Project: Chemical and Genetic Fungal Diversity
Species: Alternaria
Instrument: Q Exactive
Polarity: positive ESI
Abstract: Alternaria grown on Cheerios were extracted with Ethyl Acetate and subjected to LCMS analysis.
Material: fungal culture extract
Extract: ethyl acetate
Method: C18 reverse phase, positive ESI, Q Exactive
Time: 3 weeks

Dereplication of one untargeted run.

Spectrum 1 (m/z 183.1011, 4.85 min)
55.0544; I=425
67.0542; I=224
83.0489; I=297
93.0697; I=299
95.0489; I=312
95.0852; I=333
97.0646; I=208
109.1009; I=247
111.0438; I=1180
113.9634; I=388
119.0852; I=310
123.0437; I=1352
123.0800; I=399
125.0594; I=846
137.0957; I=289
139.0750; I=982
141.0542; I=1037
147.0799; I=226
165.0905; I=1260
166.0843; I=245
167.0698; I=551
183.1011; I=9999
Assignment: Likely formula C10H14O3 ([M+H]+, ion C10H15O3+). (p = 0.87).
Fragment ions: 55.0544 C4H7+ (loss of C6H8O3); 67.0542 C5H7+ (loss of C5H8O3); 83.0489 C5H7O+ (loss of C5H8O2); 93.0697 C7H9+ (loss of C3H6O3); 95.0489 C6H7O+ (loss of C4H8O2); 95.0852 C7H11+ (loss of C3H4O3); 97.0646 C6H9O+ (loss of C4H6O2); 109.1009 C8H13+ (loss of C2H2O3); 111.0438 C6H7O2+ (loss of C4H8O); 119.0852 C9H11+ (loss of CH2O2 + H2O); 123.0437 C7H7O2+ (loss of C3H8O); 123.0800 C8H11O+ (loss of C2H4O2); 125.0594 C7H9O2+ (loss of C3H6O); 137.0957 C9H13O+ (loss of CH2O2); 139.0750 C8H11O2+ (loss of C2H4O); 141.0542 C7H9O3+ (loss of C3H6); 147.0799 C10H11O+ (loss of 2 H2O); 165.0905 C10H13O2+ (loss of H2O); 167.0698 C9H11O3+ (loss of CH4); 183.1011 precursor

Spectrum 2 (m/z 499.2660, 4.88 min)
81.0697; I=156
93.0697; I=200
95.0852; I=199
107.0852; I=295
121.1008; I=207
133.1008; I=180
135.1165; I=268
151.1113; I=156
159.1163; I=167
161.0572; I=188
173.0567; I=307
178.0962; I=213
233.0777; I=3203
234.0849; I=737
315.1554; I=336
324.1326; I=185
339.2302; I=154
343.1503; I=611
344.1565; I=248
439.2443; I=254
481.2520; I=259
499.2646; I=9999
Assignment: Likely formula C27H40O7 ([M+Na]+, ion C27H40NaO7+). (p = 0.94).
Fragment ions: 81.0697 C6H9+; 93.0697 C7H9+; 95.0852 C7H11+; 107.0852 C8H11+; 121.1008 C9H13+; 133.1008 C10H13+; 135.1165 C10H15+; 151.1113 C10H15O+; 159.1163 C12H15+; 161.0572 C8H10NaO2+; 173.0567 C9H10NaO2+; 233.0777 C11H14NaO4+; 234.0849 C11H15NaO4+•; 315.1554 C17H24NaO4+ (loss of C10H16O3); 339.2302 C23H31O2+ (loss of C4H9NaO5); 343.1503 C18H24NaO5+ (loss of C9H16O2); 439.2443 C25H36NaO5+ (loss of C2H4O2); 499.2646 precursor
Chance of each structure for C27H40O7 [M+Na]+: asnovolin I, COC(=O)CCC1(C)C(C(C)(C)O)CCC(C)C12CC1(C)C(C)=C(C(=O)OC)C(=O)C(C)=C1O2 13%; not listed 87%

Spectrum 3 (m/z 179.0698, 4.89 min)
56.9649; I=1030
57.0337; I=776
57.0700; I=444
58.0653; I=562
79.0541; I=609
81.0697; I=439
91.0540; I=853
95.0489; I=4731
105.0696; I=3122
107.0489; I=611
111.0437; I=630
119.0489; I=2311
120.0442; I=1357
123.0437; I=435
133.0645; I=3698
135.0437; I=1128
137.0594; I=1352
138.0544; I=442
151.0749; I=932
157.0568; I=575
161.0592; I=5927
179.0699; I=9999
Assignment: Likely formula C10H10O3 ([M+H]+, ion C10H11O3+). (p = 0.88).
Fragment ions: 57.0337 C3H5O+ (loss of C7H6O2); 79.0541 C6H7+ (loss of C4H4O3); 81.0697 C6H9+ (loss of C4H2O3); 91.0540 C7H7+ (loss of C3H4O3); 95.0489 C6H7O+ (loss of C4H4O2); 105.0696 C8H9+ (loss of C2H2O3); 107.0489 C7H7O+ (loss of C3H4O2); 111.0437 C6H7O2+ (loss of C4H4O); 119.0489 C8H7O+ (loss of C2H4O2); 123.0437 C7H7O2+ (loss of C3H4O); 133.0645 C9H9O+ (loss of CH2O2); 135.0437 C8H7O2+ (loss of C2H4O); 137.0594 C8H9O2+ (loss of C2H2O); 151.0749 C9H11O2+ (loss of CO); 161.0592 C10H9O2+ (loss of H2O); 179.0699 precursor

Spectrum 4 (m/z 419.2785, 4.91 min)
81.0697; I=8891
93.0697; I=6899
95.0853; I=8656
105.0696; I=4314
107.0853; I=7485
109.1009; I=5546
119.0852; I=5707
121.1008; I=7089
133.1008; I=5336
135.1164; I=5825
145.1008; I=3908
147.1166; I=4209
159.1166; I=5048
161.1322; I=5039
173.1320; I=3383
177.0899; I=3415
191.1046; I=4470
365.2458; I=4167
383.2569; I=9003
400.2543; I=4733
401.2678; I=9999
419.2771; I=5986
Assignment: Likely formula C25H38O5 ([M+H]+, ion C25H39O5+). (p = 0.85).
Fragment ions: 81.0697 C6H9+; 93.0697 C7H9+; 95.0853 C7H11+; 105.0696 C8H9+; 107.0853 C8H11+; 109.1009 C8H13+; 119.0852 C9H11+; 121.1008 C9H13+; 133.1008 C10H13+; 135.1164 C10H15+; 145.1008 C11H13+; 147.1166 C11H15+; 159.1166 C12H15+; 161.1322 C12H17+; 173.1320 C13H17+; 177.0899 C11H13O2+; 365.2458 C25H33O2+ (loss of 3 H2O); 383.2569 C25H35O3+ (loss of 2 H2O); 401.2678 C25H37O4+ (loss of H2O); 419.2771 precursor

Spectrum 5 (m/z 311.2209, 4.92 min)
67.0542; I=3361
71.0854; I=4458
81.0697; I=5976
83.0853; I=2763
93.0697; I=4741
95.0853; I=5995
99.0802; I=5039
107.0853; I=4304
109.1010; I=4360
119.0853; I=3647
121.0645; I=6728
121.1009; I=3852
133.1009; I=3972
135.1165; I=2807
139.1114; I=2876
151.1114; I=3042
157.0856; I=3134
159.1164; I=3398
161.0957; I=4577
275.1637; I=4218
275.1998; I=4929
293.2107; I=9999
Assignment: Composition C18H31O4+; not identified further. (p = 1.00).
Fragment ions: 67.0542 C5H7+; 71.0854 C5H11+; 81.0697 C6H9+; 83.0853 C6H11+; 93.0697 C7H9+; 95.0853 C7H11+; 99.0802 C6H11O+; 107.0853 C8H11+; 109.1010 C8H13+; 119.0853 C9H11+ (loss of C9H20O4); 121.0645 C8H9O+ (loss of C10H22O3); 121.1009 C9H13+ (loss of C9H18O4); 133.1009 C10H13+ (loss of C8H18O4); 135.1165 C10H15+ (loss of C8H16O4); 139.1114 C9H15O+ (loss of C9H16O3); 151.1114 C10H15O+ (loss of C8H16O3); 157.0856 C8H13O3+ (loss of C10H18O); 159.1164 C12H15+ (loss of C6H16O4); 161.0957 C11H13O+ (loss of C7H18O3); 275.1998 C18H27O2+ (loss of 2 H2O); 293.2107 C18H29O3+ (loss of H2O)

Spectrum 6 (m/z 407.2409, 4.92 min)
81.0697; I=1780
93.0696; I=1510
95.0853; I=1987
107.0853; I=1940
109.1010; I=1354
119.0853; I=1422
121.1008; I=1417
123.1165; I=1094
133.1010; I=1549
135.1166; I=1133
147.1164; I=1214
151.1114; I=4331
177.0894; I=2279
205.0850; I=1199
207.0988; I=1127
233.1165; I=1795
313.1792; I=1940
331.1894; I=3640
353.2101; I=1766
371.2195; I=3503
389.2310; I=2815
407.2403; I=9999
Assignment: Level 4: C23H35O6+.
Fragment ions: 81.0697 C6H9+; 93.0696 C7H9+; 95.0853 C7H11+; 107.0853 C8H11+; 109.1010 C8H13+; 119.0853 C9H11+; 121.1008 C9H13+; 123.1165 C9H15+; 133.1010 C10H13+; 135.1166 C10H15+; 147.1164 C11H15+; 151.1114 C10H15O+; 205.0850 C12H13O3+; 233.1165 C14H17O3+ (loss of C9H18O3); 313.1792 C20H25O3+ (loss of C3H10O3); 331.1894 C20H27O4+ (loss of C3H8O2); 353.2101 C23H29O3+ (loss of 3 H2O); 371.2195 C23H31O4+ (loss of 2 H2O); 389.2310 C23H33O5+ (loss of H2O); 407.2403 precursor

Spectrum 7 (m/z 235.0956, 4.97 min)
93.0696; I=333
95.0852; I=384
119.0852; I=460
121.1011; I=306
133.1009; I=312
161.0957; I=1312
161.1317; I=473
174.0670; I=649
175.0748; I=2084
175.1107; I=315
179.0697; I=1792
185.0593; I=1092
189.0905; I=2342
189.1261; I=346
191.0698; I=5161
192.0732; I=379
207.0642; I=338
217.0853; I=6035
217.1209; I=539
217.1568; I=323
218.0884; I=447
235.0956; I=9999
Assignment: Likely formula C13H14O4 ([M+H]+, ion C13H15O4+). (p = 0.83).
Fragment ions: 93.0696 C7H9+ (loss of C6H6O4); 95.0852 C7H11+ (loss of C6H4O4); 119.0852 C9H11+ (loss of C4H4O4); 121.1011 C9H13+ (loss of C4H2O4); 133.1009 C10H13+ (loss of C3H2O4); 161.0957 C11H13O+ (loss of C2H2O3); 174.0670 C11H10O2+•; 175.0748 C11H11O2+ (loss of C2H4O2); 179.0697 C10H11O3+ (loss of C3H4O); 185.0593 C12H9O2+ (loss of CH6O2); 189.0905 C12H13O2+ (loss of CH2O2); 191.0698 C11H11O3+ (loss of C2H4O); 207.0642 C11H11O4+ (loss of C2H4); 217.0853 C13H13O3+ (loss of H2O); 235.0956 precursor

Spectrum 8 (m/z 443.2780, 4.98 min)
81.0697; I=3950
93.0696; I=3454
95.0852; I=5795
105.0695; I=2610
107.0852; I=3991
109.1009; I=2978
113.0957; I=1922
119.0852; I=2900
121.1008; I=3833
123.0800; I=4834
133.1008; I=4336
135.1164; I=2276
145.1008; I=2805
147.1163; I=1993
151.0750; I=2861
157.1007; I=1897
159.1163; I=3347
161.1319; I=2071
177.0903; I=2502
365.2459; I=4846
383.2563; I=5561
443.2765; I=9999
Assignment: Composition C27H39O5+; not identified further. (p = 1.00).
Fragment ions: 81.0697 C6H9+; 93.0696 C7H9+; 95.0852 C7H11+; 105.0695 C8H9+; 107.0852 C8H11+; 109.1009 C8H13+; 113.0957 C7H13O+; 119.0852 C9H11+; 121.1008 C9H13+; 123.0800 C8H11O+; 133.1008 C10H13+; 135.1164 C10H15+; 145.1008 C11H13+; 147.1163 C11H15+; 151.0750 C9H11O2+; 157.1007 C12H13+; 159.1163 C12H15+; 161.1319 C12H17+; 177.0903 C11H13O2+; 365.2459 C25H33O2+ (loss of C2H6O3); 383.2563 C25H35O3+ (loss of C2H4O2); 443.2765 precursor
